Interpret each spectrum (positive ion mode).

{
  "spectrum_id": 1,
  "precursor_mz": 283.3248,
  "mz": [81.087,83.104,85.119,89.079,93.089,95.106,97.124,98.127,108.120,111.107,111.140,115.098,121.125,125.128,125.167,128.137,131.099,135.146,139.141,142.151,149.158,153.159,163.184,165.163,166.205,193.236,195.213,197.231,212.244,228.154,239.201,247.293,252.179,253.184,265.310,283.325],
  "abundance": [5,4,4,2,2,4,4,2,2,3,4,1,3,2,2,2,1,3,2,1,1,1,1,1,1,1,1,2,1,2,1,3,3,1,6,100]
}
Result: Not annotated. Elutes at 369 s.

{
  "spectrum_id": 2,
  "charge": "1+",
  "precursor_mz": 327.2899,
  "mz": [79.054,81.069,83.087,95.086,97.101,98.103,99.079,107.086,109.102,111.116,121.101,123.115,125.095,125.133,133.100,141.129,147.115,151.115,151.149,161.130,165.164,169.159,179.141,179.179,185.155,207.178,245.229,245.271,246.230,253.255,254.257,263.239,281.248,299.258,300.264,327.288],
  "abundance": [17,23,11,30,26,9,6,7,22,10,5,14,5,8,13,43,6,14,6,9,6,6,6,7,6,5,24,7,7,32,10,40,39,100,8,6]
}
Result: Ion C20H39O3+, likely [M+H]+ of C20H38O3; structure open. Elutes at 397 s.
Fragment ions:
327.288 = precursor
299.258 = C18H35O3+ (loss of C2H4)
281.248 = C18H33O2+ (loss of C2H6O)
263.239 = C18H31O+ (loss of C2H8O2)
253.255 = C17H33O+ (loss of C3H6O2)
185.155 = C11H21O2+
169.159 = C11H21O+
165.164 = C12H21+
151.149 = C11H19+
125.133 = C9H17+
121.101 = C9H13+
109.102 = C8H13+
107.086 = C8H11+
97.101 = C7H13+
95.086 = C7H11+
83.087 = C6H11+
79.054 = C6H7+
Candidates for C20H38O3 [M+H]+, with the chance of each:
ethyl 10-oxooctadecanoate, CCCCCCCCC(=O)CCCCCCCCC(=O)OCC 0.25
other 0.75

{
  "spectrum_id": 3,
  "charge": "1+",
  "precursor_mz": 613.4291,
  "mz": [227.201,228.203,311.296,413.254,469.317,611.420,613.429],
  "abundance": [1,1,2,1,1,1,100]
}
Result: Ion C32H62NaO9+, likely [M+Na]+ of C32H62O9; structure open. Elutes at 409 s.
Fragment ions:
613.429 = precursor
469.317 = C24H46NaO7+
413.254 = C20H38NaO7+
311.296 = C20H39O2+
227.201 = C14H27O2+
Candidates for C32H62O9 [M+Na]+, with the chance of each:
CCCCCCCCCCCC(=O)OCCOCCOCCOCCOCCOCCOC(=O)CCCCCCC 0.45
CCCCCCCCCCCC(=O)OCCOCCOCCOCCOCCOCCOC(=O)C(CC)CCCC 0.25
other 0.30

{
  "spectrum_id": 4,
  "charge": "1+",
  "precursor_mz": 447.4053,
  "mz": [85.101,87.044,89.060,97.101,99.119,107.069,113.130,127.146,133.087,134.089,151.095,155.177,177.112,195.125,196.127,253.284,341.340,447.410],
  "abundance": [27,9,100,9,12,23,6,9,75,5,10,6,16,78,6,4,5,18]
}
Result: Ion C26H55O5+, likely [M+H]+ of C26H54O5; structure open. Elutes at 441 s.
Fragment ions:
447.410 = precursor
97.101 = C7H13+
87.044 = C4H7O2+
85.101 = C6H13+
Candidates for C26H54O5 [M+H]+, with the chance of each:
2-[2-[2-(2-octadecoxyethoxy)ethoxy]ethoxy]ethanol, CCCCCCCCCCCCCCCCCCOCCOCCOCCOCCO 0.49
other 0.51

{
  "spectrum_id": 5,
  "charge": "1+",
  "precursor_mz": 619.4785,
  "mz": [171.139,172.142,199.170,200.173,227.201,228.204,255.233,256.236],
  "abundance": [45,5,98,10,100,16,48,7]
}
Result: Composition C34H67O9+; not identified further. Another ion of the same compound would help confirm this. Elutes at 443 s.
Fragment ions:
255.233 = C16H31O2+
227.201 = C14H27O2+
199.170 = C12H23O2+
171.139 = C10H19O2+

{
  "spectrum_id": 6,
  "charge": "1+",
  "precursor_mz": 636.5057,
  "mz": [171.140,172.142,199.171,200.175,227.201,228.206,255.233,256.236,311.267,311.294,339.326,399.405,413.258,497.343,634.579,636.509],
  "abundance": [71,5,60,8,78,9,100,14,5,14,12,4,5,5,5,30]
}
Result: Ion C34H70NO9+, likely [M+NH4]+ of C34H66O9; structure open. Elutes at 444 s.
Fragment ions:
636.509 = precursor
339.326 = C22H43O2+
311.294 = C20H39O2+
255.233 = C16H31O2+
227.201 = C14H27O2+
199.171 = C12H23O2+
171.140 = C10H19O2+
Candidates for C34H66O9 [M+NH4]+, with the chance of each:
CCCCCCCCCCCCCC(=O)OCCOCCOCCOCCOCCOCCOC(=O)CCCCCCC (in silico) 0.20
CCCCCCCCCCCC(=O)OCCOCCOCCOCCOCCOCCOC(=O)CCCCCCCCC 0.03
other 0.77

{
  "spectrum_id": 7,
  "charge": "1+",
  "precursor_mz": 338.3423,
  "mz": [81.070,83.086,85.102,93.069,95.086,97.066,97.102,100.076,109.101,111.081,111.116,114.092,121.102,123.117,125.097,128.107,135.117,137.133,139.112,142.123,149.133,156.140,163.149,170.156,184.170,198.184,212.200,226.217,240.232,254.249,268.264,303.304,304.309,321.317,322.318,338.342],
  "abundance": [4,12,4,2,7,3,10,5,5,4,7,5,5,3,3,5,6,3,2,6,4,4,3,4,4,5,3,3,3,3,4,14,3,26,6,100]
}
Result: FA 22:1 amide, C22H43NO, [M+H]+ (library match). Belongs to fatty acid amide. Elutes at 448 s.
Fragment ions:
338.342 = precursor
321.317 = C22H41O+ (loss of NH3)
303.304 = C22H39+ (loss of H2O + NH3)
268.264 = C17H34NO+ (loss of C5H10)
254.249 = C16H32NO+ (loss of C6H12)
240.232 = C15H30NO+ (loss of C7H14)
226.217 = C14H28NO+
184.170 = C11H22NO+
170.156 = C10H20NO+
163.149 = C12H19+
156.140 = C9H18NO+
149.133 = C11H17+
142.123 = C8H16NO+
139.112 = C9H15O+
137.133 = C10H17+
135.117 = C10H15+
128.107 = C7H14NO+
125.097 = C8H13O+
123.117 = C9H15+
121.102 = C9H13+
114.092 = C6H12NO+
111.081 = C7H11O+
109.101 = C8H13+
100.076 = C5H10NO+
97.102 = C7H13+
97.066 = C6H9O+
95.086 = C7H11+
85.102 = C6H13+
83.086 = C6H11+
81.070 = C6H9+

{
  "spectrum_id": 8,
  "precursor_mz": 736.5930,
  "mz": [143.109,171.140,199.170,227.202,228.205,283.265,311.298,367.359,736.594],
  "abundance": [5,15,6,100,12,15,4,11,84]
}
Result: Unknown. Elutes at 466 s.

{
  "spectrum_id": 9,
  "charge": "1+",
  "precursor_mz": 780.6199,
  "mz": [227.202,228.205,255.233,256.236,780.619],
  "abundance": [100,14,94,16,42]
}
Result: Ion C42H86NO11+, likely [M+NH4]+ of C42H82O11; structure open. Elutes at 485 s.
Fragment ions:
780.619 = precursor
255.233 = C16H31O2+
227.202 = C14H27O2+
Candidates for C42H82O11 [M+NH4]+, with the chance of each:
CCCCCCCCCCCCCC(=O)OCCOCCOCCOCCOCCOCCOCCOCCOC(=O)CCCCCCCCCCC (in silico) 0.21
other 0.79

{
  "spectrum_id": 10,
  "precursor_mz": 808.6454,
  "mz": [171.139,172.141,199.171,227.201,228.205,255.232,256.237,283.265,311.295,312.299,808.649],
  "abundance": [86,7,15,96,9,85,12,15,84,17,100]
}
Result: Unassigned. Elutes at 486 s.

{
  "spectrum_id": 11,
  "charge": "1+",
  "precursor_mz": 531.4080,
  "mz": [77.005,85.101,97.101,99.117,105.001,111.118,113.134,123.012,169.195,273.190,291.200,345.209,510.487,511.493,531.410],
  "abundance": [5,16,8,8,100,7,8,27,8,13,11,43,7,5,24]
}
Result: Level 2: C30H58O5S | [M+H]+ | C(CC(=O)OCCCCCCCCCCCC)SCCC(=O)OCCCCCCC(O)CCCCC The spectrum does not place double bonds or branches. (Organic acids and derivatives / Carboxylic acids and derivatives). Elutes at 490 s.
Fragment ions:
531.410 = precursor
345.209 = C18H33O4S+
291.200 = C15H31O3S+
273.190 = C15H29O2S+
169.195 = C12H25+
123.012 = C3H7O3S+
111.118 = C8H15+
105.001 = C3H5O2S+
99.117 = C7H15+
97.101 = C7H13+
85.101 = C6H13+
77.005 = C2H5OS+

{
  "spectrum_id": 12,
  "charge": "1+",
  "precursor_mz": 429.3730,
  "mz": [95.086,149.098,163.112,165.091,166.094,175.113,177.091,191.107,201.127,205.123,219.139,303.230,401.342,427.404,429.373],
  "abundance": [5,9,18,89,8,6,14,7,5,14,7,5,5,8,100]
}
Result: Composition C29H49O2+; not identified further. Class: Prenol lipids. Elutes at 497 s.
Fragment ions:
429.373 = precursor
401.342 = C27H45O2+ (loss of C2H4)
219.139 = C14H19O2+
205.123 = C13H17O2+
201.127 = C14H17O+
191.107 = C12H15O2+
177.091 = C11H13O2+
175.113 = C12H15O+
165.091 = C10H13O2+
163.112 = C11H15O+
149.098 = C10H13O+
95.086 = C7H11+
Candidates, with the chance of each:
Cc1c(C)c2c(c(C)c1O)C=CC(C)(CCCC(C)CCCC(C)CCCC(C)C)O2 as [M+H]+ 0.12
Tocopherylquinone, CC1=C(C)C(=O)C(CCC(C)(O)CCCC(C)CCCC(C)CCCC(C)C)=C(C)C1=O as [M+H-H2O]+ 0.09
Cc1c(C)c2c(c(C)c1O)CCC(C)(CCCC(C)CCCC(C)CCCC(C)(C)O)O2 as [M+H-H2O]+ 0.04
13-hydroxy-alpha-tocopherol, Cc1c(C)c2c(c(C)c1O)CCC(C)(CCCC(C)CCCC(C)CCCC(C)CO)O2 as [M+H-H2O]+ 0.03
other 0.72

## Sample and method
Source: Homo sapiens
MS platform: maXis
This injection: method: maXis QTOF LC-MS
Title: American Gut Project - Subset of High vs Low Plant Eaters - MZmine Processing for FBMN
